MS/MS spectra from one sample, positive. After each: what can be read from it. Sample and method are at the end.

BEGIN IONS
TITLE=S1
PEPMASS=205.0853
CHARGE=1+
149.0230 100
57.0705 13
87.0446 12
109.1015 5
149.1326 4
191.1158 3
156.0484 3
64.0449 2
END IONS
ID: The ion is C12H13O3+. It comes off at 10.5 min.
Annotated peaks: 149.0230 C8H5O3+ (C4H8 lost); 87.0446 C4H7O2+ (C8H6O lost); 57.0705 C4H9+ (C8H4O3 lost)

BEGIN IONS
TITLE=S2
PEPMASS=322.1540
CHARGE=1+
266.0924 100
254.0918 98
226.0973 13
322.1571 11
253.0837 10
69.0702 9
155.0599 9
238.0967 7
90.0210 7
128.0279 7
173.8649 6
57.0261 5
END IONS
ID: The ion is C19H20N3O2+. Likely class: Indoles and derivatives. It comes off at 10.6 min.
Annotated peaks: 322.1571 precursor; 266.0924 C15H12N3O2+ (C4H8 lost); 254.0918 C14H12N3O2+ (C5H8 lost); 238.0967 C14H12N3O+ (C5H8O lost); 226.0973 C13H12N3O+ (C6H8O lost); 155.0599 C10H7N2+ (C9H13NO2 lost); 69.0702 C5H9+

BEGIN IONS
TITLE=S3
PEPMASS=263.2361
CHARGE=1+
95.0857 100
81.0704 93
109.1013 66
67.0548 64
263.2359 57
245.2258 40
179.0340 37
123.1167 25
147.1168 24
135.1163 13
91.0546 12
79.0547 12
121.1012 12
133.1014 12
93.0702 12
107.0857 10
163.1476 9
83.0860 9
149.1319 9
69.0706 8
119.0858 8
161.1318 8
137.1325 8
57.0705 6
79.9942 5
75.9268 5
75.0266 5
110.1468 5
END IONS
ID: The ion is C18H31O+. Likely class: Fatty Acyls. It comes off at 10.6 min.
Annotated peaks: 263.2359 precursor; 245.2258 C18H29+ (H2O lost); 163.1476 C12H19+ (C6H12O lost); 161.1318 C12H17+ (C6H14O lost); 149.1319 C11H17+ (C7H14O lost); 147.1168 C11H15+ (C7H16O lost); 137.1325 C10H17+ (C8H14O lost); 135.1163 C10H15+ (C8H16O lost); 133.1014 C10H13+ (C8H18O lost); 123.1167 C9H15+ (C9H16O lost); 121.1012 C9H13+ (C9H18O lost); 119.0858 C9H11+ (C9H20O lost); 109.1013 C8H13+ (C10H18O lost); 107.0857 C8H11+ (C10H20O lost); 95.0857 C7H11+ (C11H20O lost); 93.0702 C7H9+ (C11H22O lost); 91.0546 C7H7+ (C11H24O lost); 83.0860 C6H11+ (C12H20O lost); 81.0704 C6H9+ (C12H22O lost); 79.0547 C6H7+ (C12H24O lost); 69.0706 C5H9+ (C13H22O lost); 67.0548 C5H7+ (C13H24O lost); 57.0705 C4H9+

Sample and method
Organisms in the study include: Bacteria, Fungi
MS platform: Q Exactive Plus
Setting: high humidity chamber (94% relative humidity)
Material: building material coupon swab
Data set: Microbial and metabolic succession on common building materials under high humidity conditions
Keywords: metabolomics, built environment
